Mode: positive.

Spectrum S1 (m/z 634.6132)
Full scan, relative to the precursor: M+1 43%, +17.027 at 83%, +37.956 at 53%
55.0552: 0.10 "C4H7+"
56.0504: 0.11 "C3H6N+"
67.0551: 0.11 "C5H7+"
69.0708: 0.10 "C5H9+"
81.0706: 0.09 "C6H9+"
82.0660: 0.24 "C5H8N+"
95.0863: 0.09 "C7H11+"
250.2530: 0.11
252.2692: 0.15 "C17H34N+"
264.2689: 1.00
265.2725: 0.13
266.2825: 0.13
267.2878: 0.17
616.6119: 0.16
-> [M+H]+ of Cer 18:1;O2/23:1, C41H79NO3 (rule-based lipid annotation). Double-bond positions are not determined. Eluted at 7.8 min. Energy setting: 40.

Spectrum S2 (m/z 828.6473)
60.0816: 0.06 "C3H10N+"
67.0551: 0.04
69.0707: 0.04 "C5H9+"
71.0738: 0.03
81.0707: 0.04
83.0863: 0.03
86.0972: 0.31 "C5H12N+"
95.0862: 0.03
98.9848: 0.03
125.0001: 0.20 "C2H6O4P+"
184.0735: 1.00 "C5H15NO4P+"
687.6292: 0.11
-> The ion is C47H91NO8P+. Confidence 1.00. Eluted at 7.9 min. Energy setting: 40.

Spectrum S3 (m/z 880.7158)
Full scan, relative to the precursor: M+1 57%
71.0738: 0.03
86.0972: 0.30 "C5H12N+"
98.9849: 0.03
104.1077: 0.02
125.0002: 0.21 "C2H6O4P+"
184.0736: 1.00 "C5H15NO4P+"
880.7143: 0.02 "precursor"
-> [M+H]+ of PC O-44:4, C52H98NO7P (rule-based lipid annotation). Sum composition; the individual chains are not resolved. Eluted at 7.8 min. Energy setting: 40.

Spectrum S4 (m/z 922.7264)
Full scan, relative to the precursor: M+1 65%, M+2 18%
71.0738: 0.04
86.0972: 0.30 "C5H12N+"
98.9847: 0.03
125.0002: 0.21 "C2H6O4P+"
184.0736: 1.00 "C5H15NO4P+"
922.7324: 0.03 "precursor"
-> phosphatidylcholine; PC 46:4; C54H100NO8P; [M+H]+. Eluted at 7.9 min. Energy setting: 40.

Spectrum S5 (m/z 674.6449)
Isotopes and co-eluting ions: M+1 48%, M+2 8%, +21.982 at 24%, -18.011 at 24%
55.0552: 0.08 "C4H7+"
56.0503: 0.09 "C3H6N+"
67.0550: 0.12 "C5H7+"
79.0551: 0.08 "C6H7+"
81.0707: 0.08 "C6H9+"
82.0659: 0.35 "C5H8N+"
95.0862: 0.07 "C7H11+"
250.2523: 0.07
252.2691: 0.07 "C17H34N+"
262.2533: 1.00
264.2688: 0.97
280.2640: 0.10
282.2794: 0.10
656.6359: 0.15 "C44H82NO2+ (H2O lost)"
-> Cer 44:3;O2, C44H83NO3, [M+H]+; ceramide by its class-specific fragments. Eluted at 7.8 min. Energy setting: 40.

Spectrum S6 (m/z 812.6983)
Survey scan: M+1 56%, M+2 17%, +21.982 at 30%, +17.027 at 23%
57.0708: 0.03
67.0551: 0.04 "C5H7+"
79.0551: 0.03
81.0707: 0.03
82.0659: 0.16 "C5H8N+"
93.0707: 0.03
95.0863: 0.03
96.0814: 0.04
252.2689: 0.07
264.2689: 1.00
282.2796: 0.08
614.6242: 0.07
632.6349: 0.12
794.6885: 0.04
-> HexCer 18:1;O2/24:0, C48H93NO8, [M+H]+; hexosylceramide by its class-specific fragments. Eluted at 7.8 min. Energy setting: 40.

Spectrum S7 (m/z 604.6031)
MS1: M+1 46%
55.0551: 0.03
56.0504: 0.05 "C3H6N+"
57.0708: 0.03
67.0551: 0.06 "C5H7+"
79.0550: 0.04 "C6H7+"
81.0707: 0.04 "C6H9+"
82.0659: 0.19 "C5H8N+"
93.0706: 0.03
95.0861: 0.04
96.0815: 0.04 "C6H10N+"
236.2374: 0.03
252.2688: 0.09
264.2687: 1.00
282.2793: 0.11
-> Lipid: Cer 18:1;O2/22:0 (C40H79NO3, [M+H-H2O]+). Eluted at 7.8 min. Energy setting: 40.

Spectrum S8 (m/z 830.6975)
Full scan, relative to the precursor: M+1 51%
60.0817: 0.06 "C3H10N+"
71.0738: 0.03
86.0972: 0.28 "C5H12N+"
98.9849: 0.03
104.1076: 0.02
125.0002: 0.20 "C2H6O4P+"
184.0736: 1.00 "C5H15NO4P+"
185.0770: 0.04
-> Lipid: PC O-40:1 (C48H96NO7P, [M+H]+). Eluted at 7.9 min. Energy setting: 40.

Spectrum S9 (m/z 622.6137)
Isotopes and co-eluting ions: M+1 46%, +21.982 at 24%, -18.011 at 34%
55.0553: 0.04
56.0505: 0.04 "C3H6N+"
67.0551: 0.05 "C5H7+"
79.0551: 0.04 "C6H7+"
81.0706: 0.04 "C6H9+"
82.0659: 0.18 "C5H8N+"
93.0707: 0.04 "C7H9+"
95.0863: 0.04
96.0815: 0.04 "C6H10N+"
236.2378: 0.16 "C16H30N+"
252.2688: 0.08
264.2689: 1.00
282.2793: 0.10
604.6035: 0.11
-> Lipid: Cer 18:1;O2/22:0 (C40H79NO3, [M+H]+). Eluted at 7.8 min. Energy setting: 40.

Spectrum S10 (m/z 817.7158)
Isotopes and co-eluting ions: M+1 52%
60.0817: 0.05 "C3H10N+"
71.0739: 0.03
86.0972: 0.25 "C5H12N+"
98.9849: 0.02
104.1076: 0.02
125.0002: 0.18 "C2H6O4P+"
184.0736: 1.00 "C5H15NO4P+"
-> SM 42:0;O2, C47H97N2O6P, [M+H]+; sphingomyelin by its class-specific fragments. Eluted at 7.8 min. Energy setting: 40.

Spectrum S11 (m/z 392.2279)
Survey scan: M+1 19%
69.0344: 0.11 "C4H5O+"
113.0602: 1.00 "C6H9O2+"
149.0236: 0.05 "C8H5O3+"
-> C18H34NO8+; most likely C18H30O8 as [M+NH4]+. No structure assigned. Confidence 0.98. Eluted at 7.7 min. Energy setting: 40.
Chance of each structure for C18H30O8 [M+NH4]+: C=C(C)C(=O)OCCOCCOCCOCCOCCOC(=O)C(=C)C: 0.53; other: 0.47

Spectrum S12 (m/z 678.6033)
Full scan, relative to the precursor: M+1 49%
55.0551: 0.18 "C4H7+"
57.0708: 0.45 "C4H9+"
67.0551: 0.44 "C5H7+"
69.0708: 0.19 "C5H9+"
71.0864: 0.28 "C5H11+"
79.0550: 0.28 "C6H7+"
81.0707: 0.48 "C6H9+"
91.0551: 0.17 "C7H7+"
93.0706: 0.33 "C7H9+"
95.0862: 0.41 "C7H11+"
121.1018: 0.18 "C9H13+"
303.2689: 0.23
341.3054: 1.00
377.3060: 0.68
-> [M+NH4]+ of DG 18:0_21:3, C42H76O5 (rule-based lipid annotation). Double-bond positions are not determined. Eluted at 7.7 min. Energy setting: 40.

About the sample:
Sample origin: Homo sapiens
Instrument: Thermo Q Exactive HF hybrid Orbitrap
Study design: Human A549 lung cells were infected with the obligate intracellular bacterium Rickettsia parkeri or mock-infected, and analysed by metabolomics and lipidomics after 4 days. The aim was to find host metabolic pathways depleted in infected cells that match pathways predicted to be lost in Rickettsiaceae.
Time: 4 days
Strain: A549
Material: A549 cells
Treatment: mock infection (DMEM only)
Data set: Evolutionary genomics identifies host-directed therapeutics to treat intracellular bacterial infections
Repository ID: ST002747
